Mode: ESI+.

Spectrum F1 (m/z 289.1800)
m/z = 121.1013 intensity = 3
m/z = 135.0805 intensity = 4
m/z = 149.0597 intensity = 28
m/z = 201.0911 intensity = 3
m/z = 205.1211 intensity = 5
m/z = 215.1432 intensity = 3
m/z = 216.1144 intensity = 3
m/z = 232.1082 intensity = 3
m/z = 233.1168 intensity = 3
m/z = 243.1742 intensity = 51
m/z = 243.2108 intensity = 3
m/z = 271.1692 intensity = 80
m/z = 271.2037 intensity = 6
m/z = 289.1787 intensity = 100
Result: Likely formula C18H24O3 ([M+H]+, ion C18H25O3+). Observed at 657 s.
Annotated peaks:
- 135.0805 = C9H11O+
- 149.0597 = C9H9O2+
- 205.1211 = C13H17O2+ (C5H8O lost)
- 215.1432 = C15H19O+ (C3H6O2 lost)
- 243.1742 = C17H23O+ (CH2O2 lost)
- 271.1692 = C18H23O2+ (H2O lost)
- 289.1787 = C18H25O3+ (precursor)

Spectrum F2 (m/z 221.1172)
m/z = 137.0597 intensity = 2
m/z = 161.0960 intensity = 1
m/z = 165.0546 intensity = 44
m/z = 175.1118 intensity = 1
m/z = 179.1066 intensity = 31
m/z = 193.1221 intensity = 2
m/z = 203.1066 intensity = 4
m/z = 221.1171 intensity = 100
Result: Ion formula C13H17O3+; adduct and structure open. Observed at 720 s.
Annotated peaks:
- 165.0546 = C9H9O3+ (C4H8 lost)
- 179.1066 = C11H15O2+ (C2H2O lost)
- 193.1221 = C12H17O2+ (CO lost)
- 203.1066 = C13H15O2+ (H2O lost)
- 221.1171 = C13H17O3+ (precursor)

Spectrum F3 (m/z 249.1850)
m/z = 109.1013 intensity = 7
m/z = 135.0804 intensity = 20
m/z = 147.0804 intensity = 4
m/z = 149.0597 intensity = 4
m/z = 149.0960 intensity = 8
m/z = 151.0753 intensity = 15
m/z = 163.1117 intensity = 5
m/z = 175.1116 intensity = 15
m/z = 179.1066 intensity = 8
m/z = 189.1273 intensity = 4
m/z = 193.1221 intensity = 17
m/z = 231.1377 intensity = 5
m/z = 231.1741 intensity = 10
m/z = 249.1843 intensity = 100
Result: Likely formula C16H24O2 ([M+H]+, ion C16H25O2+). Observed at 706 s.
Annotated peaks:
- 109.1013 = C8H13+
- 135.0804 = C9H11O+
- 147.0804 = C10H11O+
- 149.0597 = C9H9O2+
- 149.0960 = C10H13O+
- 151.0753 = C9H11O2+ (C7H14 lost)
- 163.1117 = C11H15O+ (C5H10O lost)
- 175.1116 = C12H15O+ (C4H10O lost)
- 179.1066 = C11H15O2+ (C5H10 lost)
- 189.1273 = C13H17O+ (C3H8O lost)
- 193.1221 = C12H17O2+ (C4H8 lost)
- 231.1741 = C16H23O+ (H2O lost)
- 249.1843 = C16H25O2+ (precursor)

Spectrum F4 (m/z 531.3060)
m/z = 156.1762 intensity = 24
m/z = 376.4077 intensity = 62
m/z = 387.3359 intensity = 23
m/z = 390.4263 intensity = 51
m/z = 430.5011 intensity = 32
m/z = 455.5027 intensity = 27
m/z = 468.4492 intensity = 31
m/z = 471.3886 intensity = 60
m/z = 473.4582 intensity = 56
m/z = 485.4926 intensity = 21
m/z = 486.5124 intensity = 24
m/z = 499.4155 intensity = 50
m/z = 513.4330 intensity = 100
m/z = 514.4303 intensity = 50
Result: No confident match or formula. Observed at 566 s.

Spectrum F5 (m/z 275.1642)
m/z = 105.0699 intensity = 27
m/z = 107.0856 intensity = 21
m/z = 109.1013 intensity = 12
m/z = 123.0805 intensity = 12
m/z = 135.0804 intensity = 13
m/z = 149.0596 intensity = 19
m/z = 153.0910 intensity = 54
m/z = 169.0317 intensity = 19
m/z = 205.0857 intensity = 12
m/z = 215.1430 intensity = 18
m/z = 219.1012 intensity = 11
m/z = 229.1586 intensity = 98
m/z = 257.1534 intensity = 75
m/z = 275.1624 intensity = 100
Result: Ion formula C17H23O3+; adduct and structure open. Observed at 691 s.
Annotated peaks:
- 105.0699 = C8H9+
- 107.0856 = C8H11+
- 109.1013 = C8H13+
- 123.0805 = C8H11O+
- 135.0804 = C9H11O+
- 149.0596 = C9H9O2+
- 153.0910 = C9H13O2+
- 205.0857 = C12H13O3+ (C5H10 lost)
- 215.1430 = C15H19O+ (C2H4O2 lost)
- 219.1012 = C13H15O3+ (C4H8 lost)
- 229.1586 = C16H21O+ (CH2O2 lost)
- 257.1534 = C17H21O2+ (H2O lost)
- 275.1624 = C17H23O3+ (precursor)

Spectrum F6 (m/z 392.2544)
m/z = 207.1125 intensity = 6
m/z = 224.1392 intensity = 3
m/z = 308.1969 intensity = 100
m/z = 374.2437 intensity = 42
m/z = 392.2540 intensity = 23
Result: Likely formula C21H33N3O4 ([M+H]+, ion C21H34N3O4+). Observed at 621 s.
Annotated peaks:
- 207.1125 = C11H15N2O2+
- 308.1969 = C16H26N3O3+ (C5H8O lost)
- 374.2437 = C21H32N3O3+ (H2O lost)
- 392.2540 = C21H34N3O4+ (precursor)
Structure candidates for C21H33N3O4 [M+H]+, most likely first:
- CC(C)(C)C(=O)Nc1cc(NC(=O)C(C)(C)C)c(O)c(NC(=O)C(C)(C)C)c1 (in silico) (4%)
- CC(C)CC(=O)Nc1cc(NC(=O)CC(C)C)c(O)c(NC(=O)CC(C)C)c1 (in silico) (4%)
- CCCCC(=O)Nc1cc(NC(=O)CCCC)c(O)c(NC(=O)CCCC)c1 (in silico) (3%)
- other (89%)

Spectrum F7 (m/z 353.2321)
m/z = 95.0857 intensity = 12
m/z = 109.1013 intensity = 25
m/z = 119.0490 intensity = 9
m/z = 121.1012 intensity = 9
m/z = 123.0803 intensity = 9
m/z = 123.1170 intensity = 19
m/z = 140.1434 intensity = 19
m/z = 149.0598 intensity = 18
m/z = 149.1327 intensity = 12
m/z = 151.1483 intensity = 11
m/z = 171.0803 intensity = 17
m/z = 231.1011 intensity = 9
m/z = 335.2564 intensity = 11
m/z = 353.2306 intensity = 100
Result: Ion formula C20H33O5+; adduct and structure open. Observed at 537 s.
Annotated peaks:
- 95.0857 = C7H11+
- 109.1013 = C8H13+
- 119.0490 = C8H7O+
- 121.1012 = C9H13+
- 123.0803 = C8H11O+
- 123.1170 = C9H15+
- 149.0598 = C9H9O2+
- 149.1327 = C11H17+
- 151.1483 = C11H19+
- 171.0803 = C12H11O+
- 353.2306 = C20H33O5+ (precursor)

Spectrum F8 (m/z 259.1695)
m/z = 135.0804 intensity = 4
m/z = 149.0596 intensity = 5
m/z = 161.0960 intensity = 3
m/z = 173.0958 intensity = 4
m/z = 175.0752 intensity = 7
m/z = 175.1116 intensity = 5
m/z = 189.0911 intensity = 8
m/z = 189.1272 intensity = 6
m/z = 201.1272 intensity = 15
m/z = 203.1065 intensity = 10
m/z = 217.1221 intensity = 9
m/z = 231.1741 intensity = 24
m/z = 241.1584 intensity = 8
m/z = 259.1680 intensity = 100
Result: Ion formula C17H23O2+; adduct and structure open. Observed at 656 s.
Annotated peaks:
- 135.0804 = C9H11O+
- 149.0596 = C9H9O2+
- 161.0960 = C11H13O+ (C6H10O lost)
- 173.0958 = C12H13O+ (C5H10O lost)
- 175.0752 = C11H11O2+ (C6H12 lost)
- 175.1116 = C12H15O+ (C5H8O lost)
- 189.0911 = C12H13O2+ (C5H10 lost)
- 189.1272 = C13H17O+ (C4H6O lost)
- 201.1272 = C14H17O+ (C3H6O lost)
- 203.1065 = C13H15O2+ (C4H8 lost)
- 217.1221 = C14H17O2+ (C3H6 lost)
- 231.1741 = C16H23O+ (CO lost)
- 241.1584 = C17H21O+ (H2O lost)
- 259.1680 = C17H23O2+ (precursor)

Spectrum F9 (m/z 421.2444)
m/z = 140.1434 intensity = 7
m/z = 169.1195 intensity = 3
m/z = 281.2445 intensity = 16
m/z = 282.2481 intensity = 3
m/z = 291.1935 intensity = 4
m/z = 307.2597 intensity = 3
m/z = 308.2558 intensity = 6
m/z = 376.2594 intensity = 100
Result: No annotation. Observed at 685 s.

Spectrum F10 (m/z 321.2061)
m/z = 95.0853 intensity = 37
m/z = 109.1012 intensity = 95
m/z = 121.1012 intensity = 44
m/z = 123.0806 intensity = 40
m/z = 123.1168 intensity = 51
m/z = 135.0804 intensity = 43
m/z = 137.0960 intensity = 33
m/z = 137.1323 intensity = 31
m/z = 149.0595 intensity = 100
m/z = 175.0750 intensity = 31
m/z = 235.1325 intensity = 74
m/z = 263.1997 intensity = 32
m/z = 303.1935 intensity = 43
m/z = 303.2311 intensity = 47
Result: Best ion formula, uncertain: C19H29O4+. Observed at 688 s.
Annotated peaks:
- 95.0853 = C7H11+
- 109.1012 = C8H13+
- 121.1012 = C9H13+
- 123.0806 = C8H11O+
- 123.1168 = C9H15+
- 135.0804 = C9H11O+
- 137.0960 = C9H13O+
- 137.1323 = C10H17+
- 149.0595 = C9H9O2+
- 175.0750 = C11H11O2+
- 235.1325 = C14H19O3+ (C5H10O lost)
- 263.1997 = C17H27O2+ (C2H2O2 lost)
- 303.1935 = C19H27O3+ (H2O lost)

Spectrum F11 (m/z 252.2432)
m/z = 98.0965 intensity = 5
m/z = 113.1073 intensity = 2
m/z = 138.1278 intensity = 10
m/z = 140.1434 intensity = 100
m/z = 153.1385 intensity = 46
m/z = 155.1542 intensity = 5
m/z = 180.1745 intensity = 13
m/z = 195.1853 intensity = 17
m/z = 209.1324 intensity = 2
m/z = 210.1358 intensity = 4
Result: Likely formula C15H29N3 ([M+H]+, ion C15H30N3+). Observed at 716 s.
Annotated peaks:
- 98.0965 = C6H12N+
- 138.1278 = C9H16N+
- 140.1434 = C9H18N+
- 153.1385 = C9H17N2+ (C6H13N lost)
- 155.1542 = C9H19N2+ (C6H11N lost)
- 180.1745 = C12H22N+ (C3H8N2 lost)
- 195.1853 = C12H23N2+ (C3H7N lost)

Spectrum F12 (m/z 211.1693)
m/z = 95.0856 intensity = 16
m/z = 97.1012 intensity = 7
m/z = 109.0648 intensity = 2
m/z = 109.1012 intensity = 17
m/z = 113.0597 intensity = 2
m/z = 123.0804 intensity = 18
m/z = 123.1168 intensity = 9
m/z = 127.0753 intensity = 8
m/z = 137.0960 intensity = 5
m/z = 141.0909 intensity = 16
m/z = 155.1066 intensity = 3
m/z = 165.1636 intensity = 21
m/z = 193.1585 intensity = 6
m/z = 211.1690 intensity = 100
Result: Likely formula C13H22O2 ([M+H]+, ion C13H23O2+). Observed at 661 s.
Annotated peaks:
- 95.0856 = C7H11+
- 97.1012 = C7H13+
- 109.0648 = C7H9O+
- 109.1012 = C8H13+
- 113.0597 = C6H9O2+ (C7H14 lost)
- 123.0804 = C8H11O+ (C5H12O lost)
- 123.1168 = C9H15+ (C4H8O2 lost)
- 127.0753 = C7H11O2+ (C6H12 lost)
- 137.0960 = C9H13O+ (C4H10O lost)
- 141.0909 = C8H13O2+ (C5H10 lost)
- 155.1066 = C9H15O2+ (C4H8 lost)
- 165.1636 = C12H21+ (CH2O2 lost)
- 193.1585 = C13H21O+ (H2O lost)
- 211.1690 = C13H23O2+ (precursor)
Structure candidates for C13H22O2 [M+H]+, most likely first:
- 2-heptyl-3,4-dimethyl-2H-furan-5-one, CCCCCCCC1OC(=O)C(C)=C1C (17%)
- 5-methyl-3-(5-methylheptyl)furan-2(5H)-one, CCC(C)CCCCC1=CC(C)OC1=O (4%)
- 3-nonylideneoxolan-2-one, CCCCCCCCC=C1CCOC1=O (3%)
- other (76%)

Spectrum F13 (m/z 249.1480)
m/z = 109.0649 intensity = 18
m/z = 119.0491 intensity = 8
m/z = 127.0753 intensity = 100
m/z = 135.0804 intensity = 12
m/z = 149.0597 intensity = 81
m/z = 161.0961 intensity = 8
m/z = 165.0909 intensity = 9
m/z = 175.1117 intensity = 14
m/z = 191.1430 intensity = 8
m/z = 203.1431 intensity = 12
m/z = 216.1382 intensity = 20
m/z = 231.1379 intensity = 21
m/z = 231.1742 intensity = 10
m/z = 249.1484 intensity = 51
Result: Ion formula C15H21O3+; adduct and structure open. Observed at 506 s.
Annotated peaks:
- 109.0649 = C7H9O+
- 119.0491 = C8H7O+
- 127.0753 = C7H11O2+
- 135.0804 = C9H11O+
- 149.0597 = C9H9O2+
- 161.0961 = C11H13O+ (C4H8O2 lost)
- 165.0909 = C10H13O2+ (C5H8O lost)
- 175.1117 = C12H15O+ (C3H6O2 lost)
- 191.1430 = C13H19O+ (C2H2O2 lost)
- 203.1431 = C14H19O+ (CH2O2 lost)
- 231.1379 = C15H19O2+ (H2O lost)
- 249.1484 = C15H21O3+ (precursor)

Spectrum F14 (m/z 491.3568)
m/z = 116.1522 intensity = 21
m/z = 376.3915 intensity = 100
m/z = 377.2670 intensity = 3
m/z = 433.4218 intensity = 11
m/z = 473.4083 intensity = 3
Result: No confident match or formula. Observed at 494 s.

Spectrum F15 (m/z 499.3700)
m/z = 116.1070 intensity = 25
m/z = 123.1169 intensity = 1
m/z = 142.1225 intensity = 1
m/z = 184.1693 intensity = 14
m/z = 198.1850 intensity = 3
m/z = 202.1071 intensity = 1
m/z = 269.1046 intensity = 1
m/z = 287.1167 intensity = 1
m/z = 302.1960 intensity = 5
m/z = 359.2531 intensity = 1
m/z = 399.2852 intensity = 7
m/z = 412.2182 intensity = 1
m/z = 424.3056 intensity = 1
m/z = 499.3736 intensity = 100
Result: Likely formula C27H50N2O6 ([M+H]+, ion C27H51N2O6+). Observed at 563 s.
Annotated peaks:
- 116.1070 = C6H14NO+
- 123.1169 = C9H15+
- 142.1225 = C8H16NO+
- 184.1693 = C11H22NO+
- 198.1850 = C12H24NO+
- 302.1960 = C15H28NO5+
- 359.2531 = C18H35N2O5+
- 399.2852 = C21H39N2O5+
- 499.3736 = C27H51N2O6+ (precursor)

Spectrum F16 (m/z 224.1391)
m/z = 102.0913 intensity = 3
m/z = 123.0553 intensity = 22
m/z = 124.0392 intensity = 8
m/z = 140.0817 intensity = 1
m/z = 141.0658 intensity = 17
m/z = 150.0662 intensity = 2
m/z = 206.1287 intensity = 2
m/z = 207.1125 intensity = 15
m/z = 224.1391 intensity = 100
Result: Likely formula C11H17N3O2 ([M+H]+, ion C11H18N3O2+). Observed at 640 s.
Annotated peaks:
- 102.0913 = C5H12NO+
- 123.0553 = C6H7N2O+
- 124.0392 = C6H6NO2+
- 140.0817 = C6H10N3O+ (C5H8O lost)
- 141.0658 = C6H9N2O2+ (C5H9N lost)
- 150.0662 = C7H8N3O+ (C4H10O lost)
- 206.1287 = C11H16N3O+ (H2O lost)
- 207.1125 = C11H15N2O2+ (NH3 lost)
- 224.1391 = C11H18N3O2+ (precursor)

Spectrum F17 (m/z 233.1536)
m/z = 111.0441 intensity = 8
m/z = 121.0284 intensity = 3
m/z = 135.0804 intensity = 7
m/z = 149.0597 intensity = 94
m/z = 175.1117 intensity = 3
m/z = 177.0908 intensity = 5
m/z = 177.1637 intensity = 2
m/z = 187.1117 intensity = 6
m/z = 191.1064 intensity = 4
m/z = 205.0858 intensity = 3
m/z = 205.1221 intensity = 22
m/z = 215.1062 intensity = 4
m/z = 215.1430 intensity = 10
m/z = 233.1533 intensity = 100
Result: Ion formula C15H21O2+; adduct and structure open. Observed at 608 s.
Annotated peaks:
- 111.0441 = C6H7O2+
- 135.0804 = C9H11O+ (C6H10O lost)
- 149.0597 = C9H9O2+ (C6H12 lost)
- 177.0908 = C11H13O2+ (C4H8 lost)
- 187.1117 = C13H15O+ (C2H6O lost)
- 191.1064 = C12H15O2+ (C3H6 lost)
- 205.1221 = C13H17O2+ (C2H4 lost)
- 215.1430 = C15H19O+ (H2O lost)
- 233.1533 = C15H21O2+ (precursor)

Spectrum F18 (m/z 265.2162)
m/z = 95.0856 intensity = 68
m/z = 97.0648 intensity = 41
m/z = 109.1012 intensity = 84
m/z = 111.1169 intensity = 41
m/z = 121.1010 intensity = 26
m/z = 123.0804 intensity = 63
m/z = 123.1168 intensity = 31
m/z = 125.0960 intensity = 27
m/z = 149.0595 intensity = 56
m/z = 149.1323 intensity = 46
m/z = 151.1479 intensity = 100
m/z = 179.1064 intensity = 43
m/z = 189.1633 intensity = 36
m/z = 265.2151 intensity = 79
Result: Ion formula C17H29O2+; adduct and structure open. Observed at 535 s.
Annotated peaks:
- 95.0856 = C7H11+
- 97.0648 = C6H9O+
- 109.1012 = C8H13+
- 111.1169 = C8H15+
- 121.1010 = C9H13+
- 123.0804 = C8H11O+
- 123.1168 = C9H15+
- 125.0960 = C8H13O+
- 149.1323 = C11H17+
- 151.1479 = C11H19+
- 179.1064 = C11H15O2+ (C6H14 lost)
- 189.1633 = C14H21+ (C3H8O2 lost)
- 265.2151 = C17H29O2+ (precursor)

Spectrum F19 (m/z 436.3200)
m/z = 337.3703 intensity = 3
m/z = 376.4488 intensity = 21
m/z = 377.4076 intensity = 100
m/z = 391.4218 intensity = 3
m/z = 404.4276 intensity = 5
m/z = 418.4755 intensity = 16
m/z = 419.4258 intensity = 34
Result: Not annotated. Observed at 480 s.

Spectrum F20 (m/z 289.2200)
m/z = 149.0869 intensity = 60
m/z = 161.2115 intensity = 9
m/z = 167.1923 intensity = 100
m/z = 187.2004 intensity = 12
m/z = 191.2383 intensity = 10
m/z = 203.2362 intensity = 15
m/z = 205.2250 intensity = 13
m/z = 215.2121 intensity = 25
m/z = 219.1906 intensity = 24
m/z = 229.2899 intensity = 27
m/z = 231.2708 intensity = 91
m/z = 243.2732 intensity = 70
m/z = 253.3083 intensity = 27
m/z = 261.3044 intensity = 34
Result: No confident match or formula. Observed at 721 s.

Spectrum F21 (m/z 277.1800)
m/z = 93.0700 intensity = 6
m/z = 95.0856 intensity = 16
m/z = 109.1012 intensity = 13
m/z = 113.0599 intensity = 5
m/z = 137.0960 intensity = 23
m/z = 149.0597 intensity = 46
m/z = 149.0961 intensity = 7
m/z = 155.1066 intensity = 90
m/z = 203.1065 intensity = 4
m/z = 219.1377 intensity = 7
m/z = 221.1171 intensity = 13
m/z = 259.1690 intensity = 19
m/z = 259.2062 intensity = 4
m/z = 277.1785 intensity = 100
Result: Ion formula C17H25O3+; adduct and structure open. Observed at 723 s.
Annotated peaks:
- 93.0700 = C7H9+
- 95.0856 = C7H11+
- 109.1012 = C8H13+
- 113.0599 = C6H9O2+
- 137.0960 = C9H13O+
- 149.0597 = C9H9O2+
- 149.0961 = C10H13O+
- 155.1066 = C9H15O2+
- 203.1065 = C13H15O2+ (C4H10O lost)
- 219.1377 = C14H19O2+ (C3H6O lost)
- 221.1171 = C13H17O3+ (C4H8 lost)
- 259.1690 = C17H23O2+ (H2O lost)
- 277.1785 = C17H25O3+ (precursor)

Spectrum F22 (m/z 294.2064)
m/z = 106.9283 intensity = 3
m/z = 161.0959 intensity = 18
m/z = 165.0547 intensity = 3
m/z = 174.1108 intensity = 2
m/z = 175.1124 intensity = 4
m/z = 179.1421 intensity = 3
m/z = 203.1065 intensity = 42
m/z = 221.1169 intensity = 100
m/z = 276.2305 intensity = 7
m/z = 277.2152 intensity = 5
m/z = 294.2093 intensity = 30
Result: Ion formula C17H28NO3+; adduct and structure open. Likely class: Benzene and substituted derivatives. Observed at 719 s.
Annotated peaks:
- 161.0959 = C11H13O+
- 175.1124 = C12H15O+
- 221.1169 = C13H17O3+ (C4H11N lost)
- 294.2093 = C17H28NO3+ (precursor)

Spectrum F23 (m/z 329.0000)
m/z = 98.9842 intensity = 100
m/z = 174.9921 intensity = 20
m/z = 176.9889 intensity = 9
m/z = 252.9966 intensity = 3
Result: Likely formula C10H14N2O4S2 ([M+K]+, ion C10H14KN2O4S2+). Likely class: Benzene and substituted derivatives. Observed at 504 s.
Annotated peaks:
- 98.9842 = C2H4KO2+
- 174.9921 = C5H5NO4S+•
- 176.9889 = C6H6KN2S+

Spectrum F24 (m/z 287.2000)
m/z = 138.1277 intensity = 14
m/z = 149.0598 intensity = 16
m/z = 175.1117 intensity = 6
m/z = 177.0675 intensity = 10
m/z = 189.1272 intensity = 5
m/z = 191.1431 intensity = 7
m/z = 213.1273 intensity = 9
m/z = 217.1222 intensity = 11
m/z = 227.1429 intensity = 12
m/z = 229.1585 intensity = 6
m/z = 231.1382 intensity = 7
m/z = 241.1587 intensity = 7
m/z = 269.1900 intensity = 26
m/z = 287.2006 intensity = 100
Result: Likely formula C19H26O2 ([M+H]+, ion C19H27O2+). Observed at 705 s.
Annotated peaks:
- 149.0598 = C9H9O2+
- 175.1117 = C12H15O+
- 189.1272 = C13H17O+ (C6H10O lost)
- 191.1431 = C13H19O+ (C6H8O lost)
- 213.1273 = C15H17O+ (C4H10O lost)
- 217.1222 = C14H17O2+ (C5H10 lost)
- 227.1429 = C16H19O+ (C3H8O lost)
- 229.1585 = C16H21O+ (C3H6O lost)
- 231.1382 = C15H19O2+ (C4H8 lost)
- 241.1587 = C17H21O+ (C2H6O lost)
- 269.1900 = C19H25O+ (H2O lost)
- 287.2006 = C19H27O2+ (precursor)

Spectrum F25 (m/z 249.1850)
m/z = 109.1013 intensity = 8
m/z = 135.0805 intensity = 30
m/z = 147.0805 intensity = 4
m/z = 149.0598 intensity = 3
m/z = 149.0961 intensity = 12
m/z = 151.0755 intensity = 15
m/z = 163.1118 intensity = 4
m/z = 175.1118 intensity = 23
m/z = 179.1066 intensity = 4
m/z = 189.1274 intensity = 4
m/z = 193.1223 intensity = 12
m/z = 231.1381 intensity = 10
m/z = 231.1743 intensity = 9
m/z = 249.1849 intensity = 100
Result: Ion formula C16H25O2+; adduct and structure open. Observed at 564 s.
Annotated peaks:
- 109.1013 = C8H13+
- 135.0805 = C9H11O+
- 147.0805 = C10H11O+
- 149.0598 = C9H9O2+
- 149.0961 = C10H13O+
- 151.0755 = C9H11O2+ (C7H14 lost)
- 163.1118 = C11H15O+ (C5H10O lost)
- 175.1118 = C12H15O+ (C4H10O lost)
- 179.1066 = C11H15O2+ (C5H10 lost)
- 189.1274 = C13H17O+ (C3H8O lost)
- 193.1223 = C12H17O2+ (C4H8 lost)
- 231.1743 = C16H23O+ (H2O lost)
- 249.1849 = C16H25O2+ (precursor)

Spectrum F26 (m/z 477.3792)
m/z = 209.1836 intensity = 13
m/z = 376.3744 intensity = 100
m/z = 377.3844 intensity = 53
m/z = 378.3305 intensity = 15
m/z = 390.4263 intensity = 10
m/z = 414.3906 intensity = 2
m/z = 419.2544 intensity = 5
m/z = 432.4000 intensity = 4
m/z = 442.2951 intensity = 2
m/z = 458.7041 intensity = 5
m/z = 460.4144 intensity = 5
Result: Not annotated. Observed at 526 s.

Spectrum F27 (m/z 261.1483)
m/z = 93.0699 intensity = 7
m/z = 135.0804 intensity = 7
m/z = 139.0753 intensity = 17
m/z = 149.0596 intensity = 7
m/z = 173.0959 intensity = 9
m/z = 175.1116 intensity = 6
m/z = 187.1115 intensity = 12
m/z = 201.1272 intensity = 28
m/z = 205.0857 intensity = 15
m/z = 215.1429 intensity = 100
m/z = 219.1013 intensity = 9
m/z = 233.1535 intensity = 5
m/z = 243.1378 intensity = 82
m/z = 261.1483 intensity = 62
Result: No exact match. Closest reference: parthenolide, C=C1C(=O)OC2C1CCC(C)=CCCC1(C)OC21 ([M+H-H2O]+ 231.1380), shifted by +30.0106 (+CH2O). Ion formula C16H21O3+. Treat the relationship as a lead only. Observed at 641 s.
Annotated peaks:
- 93.0699 = C7H9+
- 135.0804 = C9H11O+
- 149.0596 = C9H9O2+
- 173.0959 = C12H13O+ (C4H8O2 lost)
- 175.1116 = C12H15O+ (C4H6O2 lost)
- 187.1115 = C13H15O+ (C3H6O2 lost)
- 201.1272 = C14H17O+ (C2H4O2 lost)
- 205.0857 = C12H13O3+ (C4H8 lost)
- 215.1429 = C15H19O+ (CH2O2 lost)
- 219.1013 = C13H15O3+ (C3H6 lost)
- 233.1535 = C15H21O2+ (CO lost)
- 243.1378 = C16H19O2+ (H2O lost)
- 261.1483 = C16H21O3+ (precursor)

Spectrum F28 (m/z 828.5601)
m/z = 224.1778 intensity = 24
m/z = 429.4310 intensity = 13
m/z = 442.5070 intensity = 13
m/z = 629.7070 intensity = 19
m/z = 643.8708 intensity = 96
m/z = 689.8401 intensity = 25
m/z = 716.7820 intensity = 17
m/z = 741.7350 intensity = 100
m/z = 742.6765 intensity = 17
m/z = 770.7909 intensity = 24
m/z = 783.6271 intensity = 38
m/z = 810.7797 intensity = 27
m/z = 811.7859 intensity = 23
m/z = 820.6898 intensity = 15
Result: Not annotated. Observed at 632 s.

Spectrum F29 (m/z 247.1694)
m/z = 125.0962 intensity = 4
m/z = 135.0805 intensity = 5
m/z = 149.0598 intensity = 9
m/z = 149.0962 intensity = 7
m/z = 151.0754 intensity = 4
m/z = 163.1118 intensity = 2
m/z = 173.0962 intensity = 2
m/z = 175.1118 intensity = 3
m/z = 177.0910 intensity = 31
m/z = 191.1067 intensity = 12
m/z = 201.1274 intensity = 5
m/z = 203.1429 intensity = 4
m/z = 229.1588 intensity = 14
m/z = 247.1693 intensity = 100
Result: Ion formula C16H23O2+; adduct and structure open. Observed at 761 s.
Annotated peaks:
- 125.0962 = C8H13O+
- 135.0805 = C9H11O+
- 149.0598 = C9H9O2+ (C7H14 lost)
- 149.0962 = C10H13O+ (C6H10O lost)
- 151.0754 = C9H11O2+ (C7H12 lost)
- 163.1118 = C11H15O+ (C5H8O lost)
- 173.0962 = C12H13O+ (C4H10O lost)
- 175.1118 = C12H15O+ (C4H8O lost)
- 177.0910 = C11H13O2+ (C5H10 lost)
- 191.1067 = C12H15O2+ (C4H8 lost)
- 201.1274 = C14H17O+ (C2H6O lost)
- 203.1429 = C14H19O+ (C2H4O lost)
- 229.1588 = C16H21O+ (H2O lost)
- 247.1693 = C16H23O2+ (precursor)

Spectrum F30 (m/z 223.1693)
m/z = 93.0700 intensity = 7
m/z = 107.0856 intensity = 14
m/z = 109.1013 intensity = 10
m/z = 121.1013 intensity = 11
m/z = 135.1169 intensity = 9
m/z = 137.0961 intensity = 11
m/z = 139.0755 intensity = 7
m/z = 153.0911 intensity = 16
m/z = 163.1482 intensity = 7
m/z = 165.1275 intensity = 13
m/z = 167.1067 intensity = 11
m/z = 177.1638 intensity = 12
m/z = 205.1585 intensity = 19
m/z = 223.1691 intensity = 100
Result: Likely formula C14H22O2 ([M+H]+, ion C14H23O2+). Observed at 567 s.
Annotated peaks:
- 93.0700 = C7H9+
- 107.0856 = C8H11+
- 109.1013 = C8H13+
- 121.1013 = C9H13+
- 135.1169 = C10H15+ (C4H8O2 lost)
- 137.0961 = C9H13O+ (C5H10O lost)
- 139.0755 = C8H11O2+ (C6H12 lost)
- 153.0911 = C9H13O2+ (C5H10 lost)
- 163.1482 = C12H19+ (C2H4O2 lost)
- 165.1275 = C11H17O+ (C3H6O lost)
- 167.1067 = C10H15O2+ (C4H8 lost)
- 177.1638 = C13H21+ (CH2O2 lost)
- 205.1585 = C14H21O+ (H2O lost)
- 223.1691 = C14H23O2+ (precursor)

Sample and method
Source: Homo sapiens
Acquired on: LTQ Orbitrap Velos
Treatment: icMERS-CoV infection
Time: 48 h
Method: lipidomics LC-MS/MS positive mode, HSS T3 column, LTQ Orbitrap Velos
Material: primary human airway epithelial cells
Dataset: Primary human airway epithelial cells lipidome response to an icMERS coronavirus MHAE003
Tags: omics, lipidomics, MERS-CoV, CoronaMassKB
